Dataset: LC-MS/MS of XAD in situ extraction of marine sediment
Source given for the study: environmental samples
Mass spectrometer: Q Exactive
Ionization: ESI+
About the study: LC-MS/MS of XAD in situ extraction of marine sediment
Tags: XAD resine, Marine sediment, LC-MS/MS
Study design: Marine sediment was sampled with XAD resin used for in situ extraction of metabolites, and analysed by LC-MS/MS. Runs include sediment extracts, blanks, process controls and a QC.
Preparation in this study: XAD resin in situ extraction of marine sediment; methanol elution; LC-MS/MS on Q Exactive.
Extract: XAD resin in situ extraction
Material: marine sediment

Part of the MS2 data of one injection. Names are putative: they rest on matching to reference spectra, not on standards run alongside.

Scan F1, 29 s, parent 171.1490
171.149 312 (precursor); 153.102 33; 100.112 1000 (C6H14N+ (C3H5NO lost)); 88.953 33; 86.097 57 (C5H12N+ (C4H7NO lost))
What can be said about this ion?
Ion C9H19N2O+, likely [M+H]+ of C9H18N2O; structure open. (p = 0.93)

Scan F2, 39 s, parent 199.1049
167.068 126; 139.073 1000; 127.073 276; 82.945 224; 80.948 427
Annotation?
Unknown.

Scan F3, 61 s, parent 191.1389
167.977 73; 146.081 196 (C6H12NO3+ (C2H7N lost)); 145.101 34; 139.982 45; 131.086 31; 128.071 1000 (C6H10NO2+ (C2H9NO lost)); 116.966 36; 111.044 182; 100.076 243 (C5H10NO+ (C3H9NO2 lost))
Identity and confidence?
The ion is C8H19N2O3+. (p = 1.00)

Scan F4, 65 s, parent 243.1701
243.170 520 (precursor); 226.144 371 (C12H20NO3+ (NH3 lost)); 225.160 1000 (C12H21N2O2+ (H2O lost)); 214.144 69 (C11H20NO3+ (CH3N lost)); 208.134 70 (C12H18NO2+ (H2O + NH3 lost)); 207.150 171 (C12H19N2O+ (2 H2O lost)); 202.039 44; 196.133 160 (C11H18NO2+ (CH5NO lost)); 178.123 33; 168.139 45 (C10H18NO+ (C2H5NO2 lost)); 116.107 161 (C6H14NO+); 115.123 34; 99.081 34; 98.097 890 (C6H12N+); 81.070 267 (C6H9+); 79.055 51 (C6H7+)
Which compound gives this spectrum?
The ion is C12H23N2O3+. (p = 0.99)

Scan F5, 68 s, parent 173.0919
150.014 75; 149.940 37; 129.055 34; 128.071 1000 (C6H10NO2+ (CH3NO lost)); 122.019 62; 111.044 490 (C6H7O2+ (CH6N2O lost)); 110.060 35; 100.076 887 (C5H10NO+ (C2H3NO2 lost)); 83.050 34; 82.066 163 (C5H8N+ (C2H5NO3 lost))
What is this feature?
Ion C7H13N2O3+, likely [M+H]+ of C7H12N2O3; structure open. (p = 0.97)

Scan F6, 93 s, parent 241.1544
241.155 425 (precursor); 224.128 48 (C12H18NO3+ (NH3 lost)); 223.144 736 (C12H19N2O2+ (H2O lost)); 223.110 177; 208.085 43; 205.135 50 (C12H17N2O+ (2 H2O lost)); 196.127 30; 163.087 60 (C9H11N2O+ (C3H10O2 lost)); 151.087 49 (C8H11N2O+ (C4H10O2 lost)); 114.091 35; 97.065 95 (C6H9O+); 96.081 1000 (C6H10N+); 85.065 351 (C5H9O+)
Which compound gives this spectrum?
The ion is C12H21N2O3+. (p = 1.00)

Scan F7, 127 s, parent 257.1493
257.149 220 (precursor); 240.123 1000 (C12H18NO4+ (NH3 lost)); 222.112 222 (C12H16NO3+ (H2O + NH3 lost)); 212.128 94 (C11H18NO3+ (CH3NO lost)); 204.102 55 (C12H14NO2+ (2 H2O + NH3 lost)); 194.118 102 (C11H16NO2+ (CH5NO2 lost)); 140.070 81 (C7H10NO2+); 130.087 56 (C6H12NO2+); 128.071 235 (C6H10NO2+); 113.060 49 (C6H9O2+); 112.076 334 (C6H10NO+); 111.044 112 (C6H7O2+); 100.076 115 (C5H10NO+); 95.050 125 (C6H7O+)
Identity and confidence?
The ion is C12H21N2O4+. (p = 0.99)

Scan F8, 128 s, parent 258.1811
258.181 160 (precursor); 241.155 338 (C12H21N2O3+ (NH3 lost)); 241.127 88; 224.128 121; 206.117 78; 131.118 76 (C6H15N2O+); 128.071 133 (C6H10NO2+); 114.092 1000 (C6H12NO+); 111.044 43 (C6H7O2+); 100.076 52 (C5H10NO+); 96.081 96 (C6H10N+)
Best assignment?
Ion C12H24N3O3+, likely [M+H]+ of C12H23N3O3; structure open. (p = 0.97).
Possible structures for C12H23N3O3 [M+H]+ (probability): NC(=O)CCCCCNC(=O)CCCCC(N)=O (in silico) (0.18); not listed (0.82)

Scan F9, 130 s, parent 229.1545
229.155 96 (precursor); 212.128 1000 (C11H18NO3+ (NH3 lost)); 194.117 86 (C11H16NO2+ (H2O + NH3 lost)); 184.133 245 (C10H18NO2+ (CH3NO lost)); 128.071 151 (C6H10NO2+); 111.044 76 (C6H7O2+); 102.092 68 (C5H12NO+); 100.076 284 (C5H10NO+); 85.065 823 (C5H9O+); 84.081 555 (C5H10N+)
Best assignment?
The ion is C11H21N2O3+. (p = 1.00)

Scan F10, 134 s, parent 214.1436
214.143 804 (precursor); 196.133 635 (C11H18NO2+ (H2O lost)); 186.149 389 (C10H20NO2+ (CO lost)); 168.138 309 (C10H18NO+ (CH2O2 lost)); 149.940 84; 140.071 97 (C7H10NO2+ (C4H10O lost)); 131.930 34; 128.071 209 (C6H10NO2+ (C5H10O lost)); 112.076 80 (C6H10NO+); 112.041 33; 111.045 185 (C6H7O2+); 104.107 54 (C5H14NO+); 100.112 60 (C6H14N+); 100.076 94 (C5H10NO+); 87.081 70 (C5H11O+); 86.097 1000 (C5H12N+); 84.081 36; 83.050 40
Which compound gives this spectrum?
The ion is C11H20NO3+. (p = 1.00)

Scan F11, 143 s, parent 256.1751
239.149 711 (C10H23O6+ (NH3 lost)); 232.928 85; 204.933 32; 195.123 51 (C8H19O5+ from *OCCOCCOCCOCCO); 177.112 86 (C8H17O4+ from *CCOCCOCCOCCO); 176.938 30; 151.096 65 (C6H15O4+ from *OCCOCCOCCO); 133.086 688 (C6H13O3+ from *CCOCCOCCO); 89.060 1000 (C4H9O2+ from *CCOCCO); 84.960 33
Annotation?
C10H22O6, seen as [M+NH4]+; assigned to pentaethylene glycol, OCCOCCOCCOCCOCCO. Class: Organooxygen compounds. (p = 0.91).
Possible structures for C10H22O6 [M+NH4]+ (probability): pentaethylene glycol, OCCOCCOCCOCCOCCO (0.91); not listed (0.09)

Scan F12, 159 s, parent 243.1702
243.170 1000 (precursor); 226.144 77 (C12H20NO3+ (NH3 lost)); 225.160 592 (C12H21N2O2+ (H2O lost)); 208.133 23; 207.149 44 (C12H19N2O+ (2 H2O lost)); 199.180 98 (C11H23N2O+ (CO2 lost)); 197.164 57; 183.149 25 (C10H19N2O+ (C2H4O2 lost)); 182.154 27 (C11H20NO+ (CH3NO2 lost)); 143.118 108 (C7H15N2O+); 127.123 135 (C7H15N2+); 126.091 49 (C7H12NO+); 117.139 51 (C6H17N2+); 100.113 353 (C6H14N+); 100.076 21; 99.044 31 (C5H7O2+); 98.097 39 (C6H12N+); 83.086 49 (C6H11+)
Best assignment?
Ion C12H23N2O3+, likely [M+H]+ of C12H22N2O3; structure open. (p = 0.91)

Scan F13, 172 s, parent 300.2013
283.175 483 (C12H27O7+ (NH3 lost)); 239.149 34; 227.175 300; 209.165 68; 195.123 39; 177.112 174; 133.086 626 (C6H13O3+ from *CCOCCOCCO); 100.113 117; 89.060 1000 (C4H9O2+ from *CCOCCO)
What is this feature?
C12H26O7, seen as [M+NH4]+; assigned to Hexaethylene glycol, OCCOCCOCCOCCOCCOCCO. (p = 0.93).
Possible structures for C12H26O7 [M+NH4]+ (probability): Hexaethylene glycol, OCCOCCOCCOCCOCCOCCO (0.93); not listed (0.07)

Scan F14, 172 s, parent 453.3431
227.175 1000 (C12H23N2O2+); 209.165 229 (C12H21N2O+); 100.112 382 (C6H14N+)
What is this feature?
The ion is C24H45N4O4+. (p = 0.91)

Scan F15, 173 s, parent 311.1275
311.128 924 (precursor); 301.143 626; 283.133 1000 (C18H19O3+ (CO lost)); 265.122 126
Identity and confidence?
The ion is C19H19O4+. (p = 0.98)

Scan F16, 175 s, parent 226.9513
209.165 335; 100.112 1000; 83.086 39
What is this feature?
No annotation.

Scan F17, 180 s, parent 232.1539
232.153 107 (precursor); 214.144 1000 (C11H20NO3+ (H2O lost)); 196.133 560 (C11H18NO2+ (2 H2O lost)); 186.149 413 (C10H20NO2+ (CH2O2 lost)); 168.139 234 (C10H18NO+ (CH2O2 + H2O lost)); 140.071 58; 129.055 39; 128.071 138 (C6H10NO2+); 112.076 54 (C6H10NO+); 111.044 127 (C6H7O2+); 104.107 101 (C5H14NO+); 100.076 102 (C5H10NO+); 87.081 101 (C5H11O+); 86.097 755 (C5H12N+)
Best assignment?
The ion is C11H22NO4+. (p = 1.00)

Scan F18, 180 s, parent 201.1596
201.160 314 (precursor); 183.149 51 (C10H19N2O+ (H2O lost)); 159.149 1000 (C8H19N2O+ (C2H2O lost)); 142.123 642 (C8H16NO+ from *CCCCCCNC(C)=O); 131.974 43; 114.092 353; 100.112 797 (C6H14N+); 83.086 33 (C6H11+); 80.948 34
Best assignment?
Putatively N,n'-diacetyl-1,6-diaminohexane (C10H20N2O2, [M+H]+): CC(=O)NCCCCCCNC(C)=O Regioisomers cannot be ruled out by MS2. (Organic acids and derivatives / Carboxylic acids and derivatives)

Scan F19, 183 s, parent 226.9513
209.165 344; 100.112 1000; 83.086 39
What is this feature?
Unassigned.

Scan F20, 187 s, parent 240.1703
240.171 52 (precursor); 223.144 1000 (C12H19N2O2+ (NH3 lost)); 205.134 42 (C12H17N2O+ (H2O + NH3 lost)); 195.149 794 (C11H19N2O+ (CH3NO lost)); 128.071 97 (C6H10NO2+); 113.108 166 (C6H13N2+); 111.044 56 (C6H7O2+); 100.076 58 (C5H10NO+); 96.081 113 (C6H10N+)
Annotation?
The ion is C12H22N3O2+. (p = 1.00).
Possible structures for C12H21N3O2 [M+H]+ (probability): N#CCCCCCNC(=O)CCCCC(N)=O (in silico) (0.15); not listed (0.85)
